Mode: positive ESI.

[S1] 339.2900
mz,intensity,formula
95.086,32,C7H11+
97.101,27,C7H13+
109.101,23,C8H13+
111.117,12,C8H15+
121.101,18,C9H13+
123.117,9,C9H15+
135.117,17,C10H15+
149.133,10,C11H17+
265.253,7,C18H33O+
339.290,100,C21H39O3+ precursor
Result: The ion is C21H39O3+. Observed at 2647 s.

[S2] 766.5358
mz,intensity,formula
95.086,18,C7H11+
109.101,11,C8H13+
119.086,11,C9H11+
121.101,13,C9H13+
135.117,9,C10H15+
184.074,94,C5H15NO4P+
203.180,9,C15H23+
265.253,9,C18H33O+
339.290,54,C21H39O3+
625.520,100,C41H69O4+
Result: The ion is C43H77NO8P+. Observed at 3341 s.

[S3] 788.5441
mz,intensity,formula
95.086,9,C7H11+
109.101,6,C8H13+
121.101,6,C9H13+
135.117,5,C10H15+
184.074,47,
247.242,4,C18H31+
265.253,17,C18H33O+
339.290,10,C21H39O3+
352.285,7,C21H38NO3+
603.536,100,C39H71O4+
Result: [M+H]+ of PS 36:2, C42H78NO10P (rule-based lipid annotation). Observed at 3138 s.

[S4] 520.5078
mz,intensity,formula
93.070,10,C7H9+
95.086,17,C7H11+
97.101,12,C7H13+
121.101,19,C9H13+
135.117,14,C10H15+
184.073,15,
264.269,45,C18H34N+
280.264,73,C18H34NO+
502.499,100,C34H64NO+
520.509,17,C34H66NO2+ precursor
Result: Lipid: Cer 18:1;O2/16:0 (C34H67NO3, [M+H-H2O]+). Observed at 3210 s.

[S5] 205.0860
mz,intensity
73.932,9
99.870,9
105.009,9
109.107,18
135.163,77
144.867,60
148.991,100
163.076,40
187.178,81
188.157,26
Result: Unassigned. Observed at 2676 s.

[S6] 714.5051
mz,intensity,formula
95.086,22,C7H11+
97.101,8,C7H13+
109.101,11,C8H13+
121.101,12,C9H13+
123.117,7,C9H15+
135.117,10,C10H15+
184.074,100,C5H15NO4P+
237.222,6,C16H29O+
311.258,6,C19H35O3+
573.489,33,C37H65O4+
Result: The ion is C39H73NO8P+. Observed at 3197 s.

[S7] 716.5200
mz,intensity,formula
95.086,13,C7H11+
97.101,8,C7H13+
109.101,7,C8H13+
121.101,8,C9H13+
123.117,5,C9H15+
135.117,9,C10H15+
184.074,83,C5H15NO4P+
237.222,10,C16H29O+
265.253,10,C18H33O+
575.504,100,C37H67O4+
Result: The ion is C39H75NO8P+. Observed at 3293 s.

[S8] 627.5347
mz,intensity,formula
93.070,42,C7H9+
95.086,60,C7H11+
97.101,24,C7H13+
107.086,31,C8H11+
109.101,33,C8H13+
121.101,44,C9H13+
135.117,34,C10H15+
205.195,19,C15H25+
339.290,100,C21H39O3+
627.536,54,C41H71O4+ precursor
Result: Likely formula C41H72O5 ([M+H-H2O]+, ion C41H71O4+). Observed at 3081 s.

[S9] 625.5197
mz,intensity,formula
91.054,17,C7H7+
93.070,46,C7H9+
95.086,56,C7H11+
107.086,33,C8H11+
109.101,34,C8H13+
119.086,17,C9H11+
121.101,41,C9H13+
135.117,24,C10H15+
337.274,24,C21H37O3+
625.520,100,C41H69O4+ precursor
Result: Likely formula C41H70O5 ([M+H-H2O]+, ion C41H69O4+). Class: Glycerolipids. Observed at 2974 s.

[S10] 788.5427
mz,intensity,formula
95.086,8,C7H11+
97.101,4,C7H13+
109.101,5,C8H13+
121.101,5,C9H13+
184.073,100,
185.077,5,
265.253,10,C18H33O+
339.289,6,C21H39O3+
352.284,5,C21H38NO3+
603.535,92,C39H71O4+
Result: phosphatidylserine; PS 36:2; C42H78NO10P; [M+H]+. Only the total of carbons and double bonds is known. Observed at 3199 s.

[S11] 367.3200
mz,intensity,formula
95.086,6,C7H11+
97.101,6,C7H13+
109.101,4,C8H13+
111.117,3,C8H15+
121.101,4,C9H13+
135.117,4,C10H15+
149.133,2,C11H17+
275.274,3,C20H35+
293.284,5,C20H37O+
367.320,100,C23H43O3+ precursor
Result: [M+H-H2O]+ of MG 20:1, C23H44O4. Observed at 3206 s.

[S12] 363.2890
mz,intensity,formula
93.070,17,C7H9+
95.086,29,C7H11+
107.086,12,C8H11+
109.101,17,C8H13+
121.101,14,C9H13+
123.117,7,C9H15+
133.101,7,C10H13+
135.117,11,C10H15+
177.164,5,C13H21+
363.290,100,C23H39O3+ precursor
Result: [M+H-H2O]+ of MG 20:3, C23H40O4. Observed at 2939 s.

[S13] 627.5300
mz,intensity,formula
91.054,14,C7H7+
93.070,17,C7H9+
95.086,34,C7H11+
107.086,14,C8H11+
109.101,21,C8H13+
121.101,21,C9H13+
135.117,13,C10H15+
339.290,41,C21H39O3+
341.305,79,C21H41O3+
627.535,100,C41H71O4+ precursor
Result: Likely formula C41H72O5 ([M+H-H2O]+, ion C41H71O4+). Observed at 3143 s.

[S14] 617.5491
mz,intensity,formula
93.070,14,C7H9+
95.086,86,C7H11+
97.101,38,C7H13+
109.101,54,C8H13+
111.117,14,C8H15+
121.101,28,C9H13+
123.117,22,C9H15+
135.117,25,C10H15+
149.133,16,C11H17+
617.552,100,C40H73O4+ precursor
Result: The ion is C40H73O4+. Class: Glycerolipids. Observed at 3209 s.

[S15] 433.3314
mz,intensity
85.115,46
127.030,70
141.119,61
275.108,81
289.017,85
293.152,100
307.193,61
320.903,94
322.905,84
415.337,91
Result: No confident match or formula. Observed at 2680 s.

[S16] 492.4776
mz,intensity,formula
236.238,4,
252.269,13,C17H34N+
264.269,100,C18H34N+
282.280,20,C18H36NO+
Result: Cer 18:1;O2/14:0, C32H63NO3, [M+H-H2O]+; ceramide by its class-specific fragments. Observed at 3231 s.

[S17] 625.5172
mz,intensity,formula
91.054,33,C7H7+
93.070,45,C7H9+
95.086,66,C7H11+
107.086,22,C8H11+
109.101,38,C8H13+
119.086,24,C9H11+
121.101,32,C9H13+
135.117,25,C10H15+
339.290,49,C21H39O3+
625.521,100,C41H69O4+ precursor
Result: Likely formula C41H70O5 ([M+H-H2O]+, ion C41H69O4+). Observed at 2907 s.

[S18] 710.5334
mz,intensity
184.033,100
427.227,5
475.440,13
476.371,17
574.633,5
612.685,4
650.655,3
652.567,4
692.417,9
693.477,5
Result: No confident match or formula. Observed at 2636 s.

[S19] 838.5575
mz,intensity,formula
208.042,51,
631.750,100,
653.554,99,C43H73O4+
740.767,30,
751.672,83,
778.552,31,
779.629,55,
780.685,31,
820.662,45,
821.537,34,C46H78O10P+
Result: Level 3: PS 40:5 | C46H80NO10P | [M+H]+. Observed at 2794 s.

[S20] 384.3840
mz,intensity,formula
97.101,1,C7H13+
212.238,9,C14H30N+
216.233,1,
254.247,1,
326.378,1,
354.374,27,C23H48NO+
366.377,3,
384.386,100,C24H50NO2+ precursor
Result: Likely formula C24H49NO2 ([M+H]+, ion C24H50NO2+). Observed at 3121 s.

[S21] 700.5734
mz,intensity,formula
184.073,100,
196.947,4,
252.269,9,C17H34N+
264.269,76,C18H34N+
282.280,13,C18H36NO+
311.258,7,C19H35O3+
339.292,6,
425.422,4,
520.510,7,C34H66NO2+
609.051,4,
Result: Level 3: HexCer 18:1;O2/16:0 | C40H77NO8 | [M+H]+. Observed at 3236 s.

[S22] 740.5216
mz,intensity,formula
93.070,18,C7H9+
95.086,23,C7H11+
107.086,13,C8H11+
109.101,12,C8H13+
121.101,20,C9H13+
135.117,15,C10H15+
184.074,100,C5H15NO4P+
311.258,16,C19H35O3+
339.290,16,C21H39O3+
599.505,12,C39H67O4+
Result: The ion is C41H75NO8P+. Observed at 3300 s.

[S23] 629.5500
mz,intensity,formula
93.070,25,C7H9+
95.086,100,C7H11+
97.101,32,C7H13+
107.086,23,C8H11+
109.101,65,C8H13+
121.101,39,C9H13+
123.117,23,C9H15+
135.117,29,C10H15+
149.133,12,C11H17+
629.550,13,C41H73O4+ precursor
Result: Tentative composition C41H73O4+. Observed at 3122 s.

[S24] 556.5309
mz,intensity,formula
95.086,4,
252.269,5,C17H34N+
256.264,18,C16H34NO+
264.269,42,C18H34N+
265.253,14,C18H33O+
282.280,66,C18H36NO+
300.291,71,C18H38NO2+
318.301,30,C18H40NO3+
520.510,21,C34H66NO2+
538.520,100,C34H68NO3+
Result: Likely formula C34H69NO4 ([M+H]+, ion C34H70NO4+). Observed at 2971 s.

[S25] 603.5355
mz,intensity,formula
95.086,50,C7H11+
97.101,24,C7H13+
109.101,34,C8H13+
111.117,9,C8H15+
121.101,22,C9H13+
123.117,13,C9H15+
135.117,20,C10H15+
149.133,11,C11H17+
265.253,23,C18H33O+
603.536,100,C39H71O4+ precursor
Result: Likely formula C39H72O5 ([M+H-H2O]+, ion C39H71O4+). Class: Glycerolipids. Observed at 3124 s.

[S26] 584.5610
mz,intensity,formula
95.086,10,C7H11+
252.269,9,C17H34N+
264.269,69,C18H34N+
265.253,25,C18H33O+
282.280,100,C18H36NO+
284.295,26,C18H38NO+
300.290,94,C18H38NO2+
318.301,37,C18H40NO3+
548.541,26,C36H70NO2+
566.551,95,C36H72NO3+
Result: Likely formula C36H73NO4 ([M+H]+, ion C36H74NO4+). Observed at 3343 s.

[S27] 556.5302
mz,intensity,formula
95.086,5,C7H11+
252.269,5,C17H34N+
256.264,16,C16H34NO+
264.269,41,C18H34N+
265.253,14,C18H33O+
282.280,68,C18H36NO+
300.290,72,C18H38NO2+
318.301,30,C18H40NO3+
520.509,19,C34H66NO2+
538.520,100,C34H68NO3+
Result: Likely formula C34H69NO4 ([M+H]+, ion C34H70NO4+). Observed at 3134 s.

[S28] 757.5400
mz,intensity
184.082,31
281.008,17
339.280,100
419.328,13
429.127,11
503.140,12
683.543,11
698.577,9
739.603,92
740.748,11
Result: No confident match or formula. Observed at 3055 s.

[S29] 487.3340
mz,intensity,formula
319.146,12,C18H24O3P+
375.209,100,C22H32O3P+
431.272,34,C26H40O3P+
Result: Likely formula C30H47O3P ([M+H]+, ion C30H48O3P+). Observed at 2653 s.
Chance of each structure for C30H47O3P [M+H]+: CCP(=O)(Oc1ccc(C(C)(C)C)cc1C(C)(C)C)Oc1ccc(C(C)(C)C)cc1C(C)(C)C (in silico), p=8% | bis(2,4-ditert-butyl-6-methylphenyl) hydrogen phosphite, Cc1cc(C(C)(C)C)cc(C(C)(C)C)c1OP(O)Oc1c(C)cc(C(C)(C)C)cc1C(C)(C)C, p=6% | bis(2,4-ditert-butylphenyl) ethyl phosphite, CCOP(Oc1ccc(C(C)(C)C)cc1C(C)(C)C)Oc1ccc(C(C)(C)C)cc1C(C)(C)C, p=4% | bis(2,6-ditert-butyl-4-methylphenyl) hydrogen phosphite, Cc1cc(C(C)(C)C)c(OP(O)Oc2c(C(C)(C)C)cc(C)cc2C(C)(C)C)c(C(C)(C)C)c1, p=4% | none of these, p=78%

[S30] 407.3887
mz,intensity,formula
95.086,61,C7H11+
97.101,31,C7H13+
109.101,83,C8H13+
113.060,100,C6H9O2+
123.081,35,C8H11O+
123.117,80,C9H15+
137.096,32,C9H13O+
137.133,68,C10H17+
151.148,59,C11H19+
155.107,36,C9H15O2+
Result: The ion is C27H51O2+. Observed at 2979 s.

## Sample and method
Source: Homo sapiens
Instrument: LTQ Orbitrap Velos
Study design: Lipidomics of primary human airway epithelial cells infected with recombinant icMERS-CoV or mock-treated, sampled over a 0 to 48 h time course. The design compares infected with time-matched mock cells to define the host lipid response.
Treatment: mock infection
Time: 0 h
Material: primary human airway epithelial cells
Method: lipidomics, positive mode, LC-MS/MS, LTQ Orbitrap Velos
Extract: MPLEx chloroform/methanol, lipid phase
Study: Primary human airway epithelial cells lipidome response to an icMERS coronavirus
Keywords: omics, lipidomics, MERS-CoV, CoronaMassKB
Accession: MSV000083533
